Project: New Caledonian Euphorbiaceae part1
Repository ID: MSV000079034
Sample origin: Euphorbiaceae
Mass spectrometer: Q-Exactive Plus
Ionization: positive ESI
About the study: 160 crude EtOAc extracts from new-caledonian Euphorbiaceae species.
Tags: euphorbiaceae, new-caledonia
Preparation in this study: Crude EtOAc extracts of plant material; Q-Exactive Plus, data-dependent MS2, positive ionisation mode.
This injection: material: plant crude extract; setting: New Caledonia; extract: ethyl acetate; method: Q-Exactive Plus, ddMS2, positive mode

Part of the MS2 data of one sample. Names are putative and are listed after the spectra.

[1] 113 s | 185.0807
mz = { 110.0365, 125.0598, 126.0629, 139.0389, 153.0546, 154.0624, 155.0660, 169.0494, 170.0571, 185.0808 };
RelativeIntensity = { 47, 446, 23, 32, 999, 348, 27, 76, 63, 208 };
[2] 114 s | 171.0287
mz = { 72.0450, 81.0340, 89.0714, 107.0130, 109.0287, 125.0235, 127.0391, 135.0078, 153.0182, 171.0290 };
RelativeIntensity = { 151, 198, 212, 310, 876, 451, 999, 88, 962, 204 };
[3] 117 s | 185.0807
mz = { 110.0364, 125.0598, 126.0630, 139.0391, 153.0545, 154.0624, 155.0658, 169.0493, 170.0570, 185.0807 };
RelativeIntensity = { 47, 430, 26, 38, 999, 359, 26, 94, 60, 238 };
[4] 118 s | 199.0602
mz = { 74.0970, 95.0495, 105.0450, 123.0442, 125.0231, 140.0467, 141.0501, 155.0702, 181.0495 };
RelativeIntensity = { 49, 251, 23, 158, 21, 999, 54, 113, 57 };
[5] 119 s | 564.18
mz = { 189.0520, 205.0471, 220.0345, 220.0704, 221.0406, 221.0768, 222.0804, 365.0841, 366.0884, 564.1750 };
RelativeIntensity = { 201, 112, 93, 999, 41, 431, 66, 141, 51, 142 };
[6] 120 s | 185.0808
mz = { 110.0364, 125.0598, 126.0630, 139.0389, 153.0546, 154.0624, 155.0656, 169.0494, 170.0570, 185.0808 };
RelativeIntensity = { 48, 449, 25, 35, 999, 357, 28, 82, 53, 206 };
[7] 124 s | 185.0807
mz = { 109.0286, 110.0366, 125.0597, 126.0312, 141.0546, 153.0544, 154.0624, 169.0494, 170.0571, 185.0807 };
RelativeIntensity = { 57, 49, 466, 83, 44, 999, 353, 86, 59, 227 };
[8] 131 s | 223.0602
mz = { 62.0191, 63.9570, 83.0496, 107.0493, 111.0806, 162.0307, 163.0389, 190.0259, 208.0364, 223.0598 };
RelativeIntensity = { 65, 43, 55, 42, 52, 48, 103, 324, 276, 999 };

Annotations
1 (185.0807): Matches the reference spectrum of 3,4,5-Trimethoxyphenol. Formula C9H12O4, ion [M+H]+, structure COc1cc(O)cc(OC)c1OC.
Peak assignments: 125.0598 = C7H9O2+ (C2H4O2 lost); 139.0389 = C7H7O3+ (C2H6O lost); 153.0546 = C8H9O3+ (CH4O lost); 154.0624 = C8H10O3+•; 185.0808 = C9H13O4+ (precursor)
2 (171.0287): Neutral formula C7H6O5 ([M+H]+); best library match Gallic acid, SMILES O=C(O)c1cc(O)c(O)c(O)c1.
Peak assignments: 81.0340 = C5H5O+ (C2H2O4 lost); 109.0287 = C6H5O2+ (CH2O3 lost); 125.0235 = C6H5O3+ (CH2O2 lost); 127.0391 = C6H7O3+ (CO2 lost); 153.0182 = C7H5O4+ (H2O lost); 171.0290 = C7H7O5+ (precursor)
3 (185.0807): 3,4,5-Trimethoxyphenol, C9H12O4, [M+H]+, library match (level 2). SMILES COc1cc(O)cc(OC)c1OC.
Peak assignments: 125.0598 = C7H9O2+ (C2H4O2 lost); 139.0391 = C7H7O3+ (C2H6O lost); 153.0545 = C8H9O3+ (CH4O lost); 154.0624 = C8H10O3+•; 185.0807 = C9H13O4+ (precursor)
4 (199.0602): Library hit: Syringic acid; C9H10O5; [M+H]+; COc1cc(C(=O)O)cc(OC)c1O.
Peak assignments: 95.0495 = C6H7O+; 123.0442 = C7H7O2+ (C2H4O3 lost); 125.0231 = C6H5O3+ (C3H6O2 lost); 140.0467 = C7H8O3+•; 155.0702 = C8H11O3+ (CO2 lost); 181.0495 = C9H9O4+ (H2O lost)
5 (564.1800): Unassigned.
6 (185.0808): Level 2: 3,4,5-Trimethoxyphenol | C9H12O4 | [M+H]+ | COc1cc(O)cc(OC)c1OC.
Peak assignments: 125.0598 = C7H9O2+ (C2H4O2 lost); 139.0389 = C7H7O3+ (C2H6O lost); 153.0546 = C8H9O3+ (CH4O lost); 154.0624 = C8H10O3+•; 185.0808 = C9H13O4+ (precursor)
7 (185.0807): [M+H]+, C9H12O4, COc1cc(O)cc(OC)c1OC, 3,4,5-Trimethoxyphenol [level 2].
Peak assignments: 125.0597 = C7H9O2+ (C2H4O2 lost); 153.0544 = C8H9O3+ (CH4O lost); 154.0624 = C8H10O3+•; 185.0807 = C9H13O4+ (precursor)
8 (223.0602): C11H10O5, [M+H]+: Isofraxidin or an isomer (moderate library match). COc1cc2ccc(=O)oc2c(OC)c1O Could also be Fraxidin (COc1cc2ccc(=O)oc2c(O)c1OC).
Peak assignments: 107.0493 = C7H7O+; 162.0307 = C9H6O3+•; 163.0389 = C9H7O3+ (C2H4O2 lost); 190.0259 = C10H6O4+•; 208.0364 = C10H8O5+•; 223.0598 = C11H11O5+ (precursor)
